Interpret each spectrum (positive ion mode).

{"title": "F1", "charge": "1+", "energy": 35, "precursor_mz": 361.1823, "peaks": [[60.0563, 9], [70.0658, 39, "C4H8N+"], [72.0814, 9, "C4H10N+"], [85.0290, 13, "C4H5O2+"], [112.0873, 15, "C5H10N3+"], [116.0708, 16, "C5H10NO2+"], [129.0185, 23, "C5H5O4+"], [145.0495, 8, "C6H9O4+"], [158.0922, 13, "C6H12N3O2+"], [159.0763, 8, "C6H11N2O3+"], [169.1082, 9, "C7H13N4O+ (loss of C6H12N2O5)"], [175.1189, 34, "C6H15N4O2+ (loss of C7H10N2O4)"], [185.0808, 8, "C9H13O4+ (loss of C4H12N6O2)"], [215.1135, 15, "C8H15N4O3+ (loss of C5H10N2O3)"], [232.1403, 12, "C8H18N5O3+ (loss of C5H7NO3)"], [246.1558, 19, "C9H20N5O3+ (loss of C4H5NO3)"], [344.1562, 20, "C13H22N5O6+ (loss of NH3)"], [361.1825, 100, "precursor"]]}
-> C13H25N6O6+; most likely C13H24N6O6 as [M+H]+. No structure assigned. Retention time: 11.2 min.

{"title": "F2", "charge": "1+", "energy": 35, "precursor_mz": 293.0978, "peaks": [[60.0451, 3, "C2H6NO+"], [70.0657, 8], [74.0606, 5, "C3H8NO+"], [84.0448, 3], [84.0813, 5], [86.0606, 8, "C4H8NO+"], [88.0398, 5, "C3H6NO2+"], [102.0552, 4, "C4H8NO2+ (loss of C6H9NO6)"], [110.0714, 2], [112.0867, 2], [114.0552, 9, "C5H8NO2+ (loss of C5H9NO6)"], [129.1023, 4], [132.0656, 70, "C5H10NO3+ (loss of C5H7NO5)"], [160.0604, 100, "C6H10NO4+ (*CCN(CC(=O)O)CC(=O)O)"], [175.1189, 4], [204.0324, 6], [247.0915, 2], [293.0978, 6, "precursor"]]}
-> [M+H]+ of EDTA (C10H16N2O8); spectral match. O=C(O)CN(CCN(CC(=O)O)CC(=O)O)CC(=O)O. Belongs to Organic acids and derivatives > Carboxylic acids and derivatives. Retention time: 11.2 min.

{"title": "F3", "charge": "1+", "energy": 35, "precursor_mz": 171.1127, "peaks": [[55.0550, 1], [72.0451, 9, "C3H6NO+ (loss of C5H9NO)"], [83.0860, 3, "C6H11+ (loss of C2H4N2O2)"], [89.0715, 14, "C3H9N2O+ (loss of C5H6O)"], [98.9846, 5], [108.0811, 1], [124.9997, 2], [125.1075, 60, "C7H13N2+ (loss of CH2O2)"], [126.0912, 1], [126.1106, 2], [142.0861, 1], [153.1022, 2], [154.0865, 2, "C8H12NO2+ (loss of NH3)"], [171.1127, 100, "precursor"]]}
-> C8H15N2O2+; most likely C8H14N2O2 as [M+H]+. No structure assigned. Class: Carboxylic acids and derivatives. Retention time: 11.2 min.

{"title": "F4", "charge": "1+", "energy": 35, "precursor_mz": 329.1566, "peaks": [[70.0658, 49, "C4H8N+"], [84.0449, 9, "C4H6NO+"], [84.0813, 11, "C5H10N+"], [112.0872, 14, "C5H10N3+"], [115.0869, 12, "C5H11N2O+"], [116.0710, 14, "C5H10NO2+"], [127.0868, 9, "C6H11N2O+"], [129.0185, 9, "C5H5O4+"], [129.1022, 7, "C6H13N2O+"], [153.0659, 11, "C7H9N2O2+ (loss of C5H12N4O3)"], [155.0451, 16, "C6H7N2O3+ (loss of C6H14N4O2)"], [155.0814, 6, "C7H11N2O2+ (loss of C5H10N4O3)"], [158.0924, 28, "C6H12N3O2+ (loss of C6H9N3O3)"], [175.1190, 29, "C6H15N4O2+ (loss of C6H6N2O3)"], [195.0765, 35, "C9H11N2O3+ (loss of C3H10N4O2)"], [270.1081, 16, "C9H14N6O4+•"], [312.1300, 12, "C12H18N5O5+ (loss of NH3)"], [329.1568, 100, "precursor"]]}
-> C12H21N6O5+; most likely C12H20N6O5 as [M+H]+. No structure assigned. Retention time: 11.2 min.

{"title": "F5", "charge": "1+", "energy": 35, "precursor_mz": 178.0531, "peaks": [[58.9958, 3], [86.0064, 21, "C3H4NS+ (loss of C3H8O3)"], [86.9904, 3], [88.0221, 9, "C3H6NS+ (loss of C3H6O3)"], [89.0061, 17, "C3H5OS+ (loss of C3H7NO2)"], [105.0008, 5, "C3H5O2S+ (loss of C3H7NO)"], [114.0377, 3], [132.0114, 100, "C4H6NO2S+ (loss of C2H6O)"], [133.0147, 2], [134.0272, 14, "C4H8NO2S+ (loss of C2H4O)"], [160.0427, 7, "C6H10NO2S+ (loss of H2O)"], [160.0801, 2], [161.0267, 3]]}
-> C6H12NO3S+; most likely C6H11NO3S as [M+H]+. No structure assigned. Class: Carboxylic acids and derivatives. Retention time: 11.2 min.
Chance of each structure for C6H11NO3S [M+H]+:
  2-(2-hydroxyethyl)-1,3-thiazolidine-4-carboxylic acid, O=C(O)C1CSC(CCO)N1 41%
  S-(propanal-3-yl)-cysteine, NC(CSCCC=O)C(=O)O 26%
  not listed 33%

{"title": "F6", "charge": "1+", "energy": 35, "precursor_mz": 232.1402, "peaks": [[60.0564, 9], [70.0658, 33, "C4H8N+ (loss of C4H10N4O3)"], [100.0510, 9, "C3H6N3O+ (loss of C5H12N2O2)"], [112.0872, 8, "C5H10N3+ (loss of C3H8N2O3)"], [115.0868, 6, "C5H11N2O+ (loss of C3H7N3O2)"], [116.0708, 13, "C5H10NO2+ (loss of C3H8N4O)"], [129.1023, 2, "C6H13N2O+ (loss of C2H5N3O2)"], [152.0817, 2, "C7H10N3O+ (loss of CH8N2O2)"], [156.0654, 3], [157.1084, 3, "C6H13N4O+ (loss of C2H5NO2)"], [158.0924, 16, "C6H12N3O2+ (loss of C2H6N2O)"], [172.1081, 15, "C7H14N3O2+ (loss of CH4N2O)"], [173.0921, 21, "C7H13N2O3+ (loss of CH5N3)"], [175.1190, 15, "C6H15N4O2+ (loss of C2H3NO)"], [197.1033, 4, "C8H13N4O2+ (loss of H2O + NH3)"], [198.0873, 8], [215.1139, 26, "C8H15N4O3+ (loss of NH3)"], [232.1404, 100, "precursor"]]}
-> Ion formula C8H18N5O3+; adduct and structure open. Class: Carboxylic acids and derivatives. Retention time: 11.2 min.

{"title": "F7", "charge": "1+", "energy": 35, "precursor_mz": 212.0949, "peaks": [[53.0240, 1], [72.0814, 3, "C4H10N+ (loss of C3H8O4S)"], [90.0918, 8, "C4H12NO+ (loss of C3H6O3S)"], [123.0112, 8, "C3H7O3S+ (loss of C4H11NO)"], [168.0689, 4, "C5H14NO3S+ (loss of C2H4O)"], [212.0950, 100, "precursor"]]}
-> Ion formula C7H18NO4S+; adduct and structure open. Class: Organic sulfonic acids and derivatives. Retention time: 11.2 min.

{"title": "F8", "charge": "1+", "energy": 35, "precursor_mz": 242.1861, "peaks": [[84.0813, 11, "C5H10N+ (loss of C7H14N2O2)"], [85.0289, 4], [85.0402, 4], [86.0970, 7, "C5H12N+ (loss of C7H12N2O2)"], [98.9846, 18], [109.0287, 15, "C6H5O2+ (loss of C6H19N3)"], [112.0760, 5, "C6H10NO+ (loss of C6H14N2O)"], [113.0350, 4, "C4H5N2O2+ (loss of C8H19N)"], [113.1076, 6, "C6H13N2+ (loss of C6H11NO2)"], [127.0392, 7], [129.1023, 3], [141.1022, 20, "C7H13N2O+ (loss of C5H11NO)"], [152.1432, 3], [169.0971, 7, "C8H13N2O2+ (loss of C4H11N)"], [197.1647, 24, "C11H21N2O+ (loss of CH3NO)"], [225.1596, 100, "C12H21N2O2+ (loss of NH3)"], [226.1633, 5], [242.1861, 50, "precursor"]]}
-> C12H24N3O2+; most likely C12H23N3O2 as [M+H]+. No structure assigned. Retention time: 11.2 min.
Chance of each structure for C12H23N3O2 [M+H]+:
  3-(4-aminobutyl)-6-(2-methylpropyl)piperazine-2,5-dione, CC(C)CC1NC(=O)C(CCCCN)NC1=O 40%
  3-(4-aminobutyl)-6-[(2S)-butan-2-yl]piperazine-2,5-dione, CCC(C)C1NC(=O)C(CCCCN)NC1=O (in silico) 10%
  not listed 50%

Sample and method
Organism: Bacteroides fragilis
Mass spectrometer: Thermo Q-Exactive HF
Preparation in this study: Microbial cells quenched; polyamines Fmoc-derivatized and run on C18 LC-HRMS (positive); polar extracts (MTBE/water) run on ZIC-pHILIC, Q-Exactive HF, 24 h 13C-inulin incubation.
Run details: strain: ATCC 25285; method: HILIC-HRMS; treatment: 13C-labelled inulin tracer; time: 24 h; material: microbial cells
Dataset: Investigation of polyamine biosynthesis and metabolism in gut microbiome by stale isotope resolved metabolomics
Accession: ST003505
